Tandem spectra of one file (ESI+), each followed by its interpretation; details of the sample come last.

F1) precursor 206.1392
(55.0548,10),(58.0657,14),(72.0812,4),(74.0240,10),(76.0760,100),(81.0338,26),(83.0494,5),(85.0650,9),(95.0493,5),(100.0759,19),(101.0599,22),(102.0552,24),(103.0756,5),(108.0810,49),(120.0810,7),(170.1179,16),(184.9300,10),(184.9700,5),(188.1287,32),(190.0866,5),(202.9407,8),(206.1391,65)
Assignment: C9H20NO4+; most likely C9H19NO4 as [M+H]+. No structure assigned. Estimated probability 0.99. Retention time: 37 s.
Chance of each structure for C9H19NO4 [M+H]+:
  Dexpanthenol, CC(C)(CO)C(O)C(=O)NCCCO (0.14)
  not listed (0.86)
Peak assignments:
  206.1391 = C9H20NO4+ (precursor)
  188.1287 = C9H18NO3+
  170.1179 = C9H16NO2+
  120.0810 = C8H10N+
  108.0810 = C7H10N+
  103.0756 = C5H11O2+
  102.0552 = C4H8NO2+
  101.0599 = C5H9O2+
  100.0759 = C5H10NO+
  95.0493 = C6H7O+
  85.0650 = C5H9O+
  83.0494 = C5H7O+
  81.0338 = C5H5O+
  76.0760 = C3H10NO+
  74.0240 = C2H4NO2+
  72.0812 = C4H10N+
  58.0657 = C3H8N+
  55.0548 = C4H7+

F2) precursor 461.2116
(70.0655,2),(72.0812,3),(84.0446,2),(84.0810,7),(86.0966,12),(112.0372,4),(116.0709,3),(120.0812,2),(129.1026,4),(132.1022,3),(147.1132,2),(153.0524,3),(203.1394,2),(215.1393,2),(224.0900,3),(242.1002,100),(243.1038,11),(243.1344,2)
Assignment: Ion formula C18H34N2NaO10+; adduct and structure open. Estimated probability 0.92. Retention time: 37 s.
Peak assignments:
  242.1002 = C9H17NNaO5+
  129.1026 = C6H13N2O+
  86.0966 = C5H12N+
  84.0810 = C5H10N+

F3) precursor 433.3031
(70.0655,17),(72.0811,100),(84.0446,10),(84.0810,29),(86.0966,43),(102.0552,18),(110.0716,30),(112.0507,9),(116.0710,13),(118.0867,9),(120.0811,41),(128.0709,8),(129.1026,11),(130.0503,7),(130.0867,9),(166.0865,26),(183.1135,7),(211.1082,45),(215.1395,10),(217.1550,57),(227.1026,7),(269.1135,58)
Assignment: Ion formula C20H41N4O6+; adduct and structure open. Estimated probability 0.99. Retention time: 30 s.
Peak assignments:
  227.1026 = C10H15N2O4+
  217.1550 = C10H21N2O3+
  215.1395 = C10H19N2O3+
  211.1082 = C10H15N2O3+
  183.1135 = C9H15N2O2+
  166.0865 = C9H12NO2+
  130.0867 = C6H12NO2+
  130.0503 = C5H8NO3+
  129.1026 = C6H13N2O+
  128.0709 = C6H10NO2+
  120.0811 = C8H10N+
  118.0867 = C5H12NO2+
  116.0710 = C5H10NO2+
  112.0507 = C4H6N3O+
  110.0716 = C5H8N3+
  102.0552 = C4H8NO2+
  86.0966 = C5H12N+
  84.0810 = C5H10N+
  84.0446 = C4H6NO+
  72.0811 = C4H10N+
  70.0655 = C4H8N+

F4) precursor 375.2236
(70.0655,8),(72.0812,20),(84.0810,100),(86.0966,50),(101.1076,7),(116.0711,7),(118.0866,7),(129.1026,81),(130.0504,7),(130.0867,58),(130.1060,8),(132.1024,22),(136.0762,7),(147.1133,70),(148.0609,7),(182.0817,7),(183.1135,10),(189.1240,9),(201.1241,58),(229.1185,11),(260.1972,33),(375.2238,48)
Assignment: C16H31N4O6+; most likely C16H30N4O6 as [M+H]+. No structure assigned. Estimated probability 0.89. Retention time: 21 s.
Chance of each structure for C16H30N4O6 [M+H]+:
  aspartylleucyllysine, CC(C)CC(NC(=O)C(N)CC(=O)O)C(=O)NC(CCCCN)C(=O)O (0.27)
  aspartylisoleucyllysine, CCC(C)C(NC(=O)C(N)CC(=O)O)C(=O)NC(CCCCN)C(=O)O (0.06)
  leucylaspartyllysine, CC(C)CC(N)C(=O)NC(CC(=O)O)C(=O)NC(CCCCN)C(=O)O (0.04)
  not listed (0.63)
Peak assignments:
  375.2238 = C16H31N4O6+ (precursor)
  260.1972 = C12H26N3O3+
  229.1185 = C10H17N2O4+
  201.1241 = C9H17N2O3+
  189.1240 = C8H17N2O3+
  183.1135 = C9H15N2O2+
  182.0817 = C9H12NO3+
  148.0609 = C5H10NO4+
  147.1133 = C6H15N2O2+
  136.0762 = C8H10NO+
  132.1024 = C6H14NO2+
  130.0867 = C6H12NO2+
  130.0504 = C5H8NO3+
  129.1026 = C6H13N2O+
  118.0866 = C5H12NO2+
  116.0711 = C5H10NO2+
  101.1076 = C5H13N2+
  86.0966 = C5H12N+
  84.0810 = C5H10N+
  72.0812 = C4H10N+
  70.0655 = C4H8N+

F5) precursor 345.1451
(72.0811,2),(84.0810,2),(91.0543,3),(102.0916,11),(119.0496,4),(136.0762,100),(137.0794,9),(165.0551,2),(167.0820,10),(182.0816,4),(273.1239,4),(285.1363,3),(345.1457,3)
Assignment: Putatively Tyr-Tyr (C18H20N2O5, [M+H]+): c1cc(O)ccc1CC(NC(=O)C(N)Cc1ccc(O)cc1)C(=O)O Isomers are not excluded. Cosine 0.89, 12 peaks. Retention time: 68 s.
Peak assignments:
  345.1457 = C18H21N2O5+ (precursor)
  182.0816 = C9H12NO3+ (piece *NC(Cc1ccc(O)cc1)C(=O)O)
  165.0551 = C9H9O3+ (piece *C(Cc1ccc(O)cc1)C(=O)O)
  136.0762 = C8H10NO+ tyrosine immonium
  119.0496 = C8H7O+
  102.0916 = C5H12NO+
  91.0543 = C7H7+ benzyl/tropylium
  84.0810 = C5H10N+

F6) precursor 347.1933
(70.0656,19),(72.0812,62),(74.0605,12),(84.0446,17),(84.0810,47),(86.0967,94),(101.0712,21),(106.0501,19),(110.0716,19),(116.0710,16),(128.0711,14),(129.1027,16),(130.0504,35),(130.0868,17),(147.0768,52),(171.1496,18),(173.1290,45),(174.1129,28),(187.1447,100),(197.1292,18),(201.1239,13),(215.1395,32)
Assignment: C14H27N4O6+; most likely C14H26N4O6 as [M+H]+. No structure assigned. Estimated probability 0.98. Retention time: 26 s.
Peak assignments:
  215.1395 = C10H19N2O3+
  201.1239 = C9H17N2O3+
  197.1292 = C10H17N2O2+
  187.1447 = C9H19N2O2+
  174.1129 = C8H16NO3+
  173.1290 = C8H17N2O2+
  171.1496 = C9H19N2O+
  147.0768 = C5H11N2O3+
  130.0868 = C6H12NO2+
  130.0504 = C5H8NO3+
  129.1027 = C6H13N2O+
  128.0711 = C6H10NO2+
  116.0710 = C5H10NO2+
  110.0716 = C5H8N3+
  106.0501 = C3H8NO3+
  101.0712 = C4H9N2O+
  86.0967 = C5H12N+
  84.0810 = C5H10N+
  84.0446 = C4H6NO+
  74.0605 = C3H8NO+
  72.0812 = C4H10N+
  70.0656 = C4H8N+

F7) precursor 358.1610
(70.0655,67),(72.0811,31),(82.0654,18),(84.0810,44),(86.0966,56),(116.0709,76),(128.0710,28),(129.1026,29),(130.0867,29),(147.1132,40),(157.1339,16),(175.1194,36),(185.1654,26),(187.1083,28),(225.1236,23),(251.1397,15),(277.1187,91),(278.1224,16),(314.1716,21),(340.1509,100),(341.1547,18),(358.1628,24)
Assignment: Tentative composition C15H24N3O7+. Estimated probability 0.70. Retention time: 20 s.
Peak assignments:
  358.1628 = C15H24N3O7+ (precursor)
  340.1509 = C15H22N3O6+
  314.1716 = C14H24N3O5+
  277.1187 = C14H17N2O4+
  251.1397 = C13H19N2O3+
  225.1236 = C11H17N2O3+
  187.1083 = C8H15N2O3+
  185.1654 = C10H21N2O+
  157.1339 = C8H17N2O+
  147.1132 = C6H15N2O2+
  130.0867 = C6H12NO2+
  129.1026 = C6H13N2O+
  128.0710 = C6H10NO2+
  116.0709 = C5H10NO2+
  86.0966 = C5H12N+
  84.0810 = C5H10N+
  82.0654 = C5H8N+
  72.0811 = C4H10N+
  70.0655 = C4H8N+

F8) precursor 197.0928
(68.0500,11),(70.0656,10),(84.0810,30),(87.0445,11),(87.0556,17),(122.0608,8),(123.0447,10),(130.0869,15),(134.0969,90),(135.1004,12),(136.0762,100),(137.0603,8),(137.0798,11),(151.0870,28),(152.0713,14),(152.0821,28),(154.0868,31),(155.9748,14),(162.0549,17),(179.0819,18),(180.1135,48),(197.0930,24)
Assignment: Ion formula C9H13N2O3+; adduct and structure open. Estimated probability 0.93. Retention time: 64 s.
Peak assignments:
  197.0930 = C9H13N2O3+ (precursor)
  179.0819 = C9H11N2O2+
  162.0549 = C9H8NO2+
  154.0868 = C8H12NO2+
  152.0713 = C8H10NO2+
  151.0870 = C8H11N2O+
  137.0603 = C8H9O2+
  136.0762 = C8H10NO+
  130.0869 = C6H12NO2+
  123.0447 = C7H7O2+
  122.0608 = C7H8NO+
  87.0556 = C3H7N2O+
  87.0445 = C4H7O2+
  84.0810 = C5H10N+
  70.0656 = C4H8N+
  68.0500 = C4H6N+

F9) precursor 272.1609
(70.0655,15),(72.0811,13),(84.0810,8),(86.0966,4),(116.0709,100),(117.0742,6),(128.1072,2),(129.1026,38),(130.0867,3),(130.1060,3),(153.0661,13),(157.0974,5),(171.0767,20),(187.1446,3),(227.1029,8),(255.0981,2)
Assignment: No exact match. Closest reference: Valylproline, CC(C)C(N)C(=O)N1CCCC1C(=O)O ([M+H]+ 215.1390), shifted by +57.0215 (+C2H3NO). Likely C12H21N3O4, observed as [M+H]+. Treat the relationship as a lead only. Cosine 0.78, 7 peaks. Retention time: 40 s.
Peak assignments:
  227.1029 = C10H15N2O4+
  130.0867 = C6H12NO2+
  129.1026 = C6H13N2O+
  116.0709 = C5H10NO2+
  86.0966 = C5H12N+
  84.0810 = C5H10N+
  72.0811 = C4H10N+
  70.0655 = C4H8N+

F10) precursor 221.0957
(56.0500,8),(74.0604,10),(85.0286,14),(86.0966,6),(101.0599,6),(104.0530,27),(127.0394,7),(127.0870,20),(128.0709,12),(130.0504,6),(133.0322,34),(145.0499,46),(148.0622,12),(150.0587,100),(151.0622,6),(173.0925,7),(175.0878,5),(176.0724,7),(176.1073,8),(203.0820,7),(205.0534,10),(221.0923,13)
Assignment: C8H17N2O3S+; most likely C8H16N2O3S as [M+H]+. No structure assigned. Estimated probability 0.97. Retention time: 24 s.
Chance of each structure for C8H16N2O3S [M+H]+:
  Alanyl-methionine, CSCCC(NC(=O)C(C)N)C(=O)O (0.30)
  not listed (0.70)
Peak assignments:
  173.0925 = C7H13N2O3+
  150.0587 = C5H12NO2S+
  133.0322 = C5H9O2S+
  130.0504 = C5H8NO3+
  128.0709 = C6H10NO2+
  127.0870 = C6H11N2O+
  127.0394 = C6H7O3+
  104.0530 = C4H10NS+
  101.0599 = C5H9O2+
  86.0966 = C5H12N+
  85.0286 = C4H5O2+
  74.0604 = C3H8NO+
  56.0500 = C3H6N+

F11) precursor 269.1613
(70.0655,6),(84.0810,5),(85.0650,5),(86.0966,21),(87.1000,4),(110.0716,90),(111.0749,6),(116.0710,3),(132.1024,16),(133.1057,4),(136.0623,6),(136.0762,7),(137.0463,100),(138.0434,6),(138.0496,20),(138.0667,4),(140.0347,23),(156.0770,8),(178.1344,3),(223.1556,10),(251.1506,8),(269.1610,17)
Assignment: C12H21N4O3+; most likely C12H20N4O3 as [M+H]+. No structure assigned. Class: Carboxylic acids and derivatives. Estimated probability 0.97. Retention time: 21 s.
Chance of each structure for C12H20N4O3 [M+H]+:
  Histidinyl-Isoleucine, CCC(C)C(NC(=O)C(N)Cc1c[nH]cn1)C(=O)O (0.12)
  Histidinyl-Leucine, CC(C)CC(NC(=O)C(N)Cc1c[nH]cn1)C(=O)O (0.10)
  not listed (0.78)
Peak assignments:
  269.1610 = C12H21N4O3+ (precursor)
  251.1506 = C12H19N4O2+
  223.1556 = C11H19N4O+
  156.0770 = C6H10N3O2+
  140.0347 = C6H6NO3+
  137.0463 = C5H5N4O+
  136.0762 = C8H10NO+
  132.1024 = C6H14NO2+
  110.0716 = C5H8N3+
  86.0966 = C5H12N+
  85.0650 = C5H9O+
  84.0810 = C5H10N+
  70.0655 = C4H8N+

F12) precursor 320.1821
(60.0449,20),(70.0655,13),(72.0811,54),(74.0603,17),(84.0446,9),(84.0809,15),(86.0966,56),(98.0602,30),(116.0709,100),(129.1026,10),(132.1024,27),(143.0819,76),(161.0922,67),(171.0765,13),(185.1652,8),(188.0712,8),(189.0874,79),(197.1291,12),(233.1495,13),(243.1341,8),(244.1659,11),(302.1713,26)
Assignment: C13H26N3O6+; most likely C13H25N3O6 as [M+H]+. No structure assigned. Estimated probability 0.96. Retention time: 49 s.
Chance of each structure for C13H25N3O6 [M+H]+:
  Ser-Thr-Ile, CCC(C)C(NC(=O)C(NC(=O)C(N)CO)C(C)O)C(=O)O (0.10)
  Ser-Thr-Leu, CC(C)CC(NC(=O)C(NC(=O)C(N)CO)C(C)O)C(=O)O (0.10)
  not listed (0.80)
Peak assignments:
  302.1713 = C13H24N3O5+
  244.1659 = C11H22N3O3+
  243.1341 = C11H19N2O4+
  233.1495 = C10H21N2O4+
  197.1291 = C10H17N2O2+
  189.0874 = C7H13N2O4+
  188.0712 = C11H10NO2+
  185.1652 = C10H21N2O+
  171.0765 = C7H11N2O3+
  161.0922 = C6H13N2O3+
  143.0819 = C6H11N2O2+
  132.1024 = C6H14NO2+
  129.1026 = C6H13N2O+
  116.0709 = C5H10NO2+
  98.0602 = C5H8NO+
  86.0966 = C5H12N+
  84.0809 = C5H10N+
  84.0446 = C4H6NO+
  74.0603 = C3H8NO+
  72.0811 = C4H10N+
  70.0655 = C4H8N+
  60.0449 = C2H6NO+

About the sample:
Sample origin: Homo sapiens
Mass spectrometer: Q Exactive
This injection: extract: methanol-water (1:1); material: feces; material form: aqueous; method: Q Exactive, C18 reverse phase, positive mode; treatment: omnivore diet
Project: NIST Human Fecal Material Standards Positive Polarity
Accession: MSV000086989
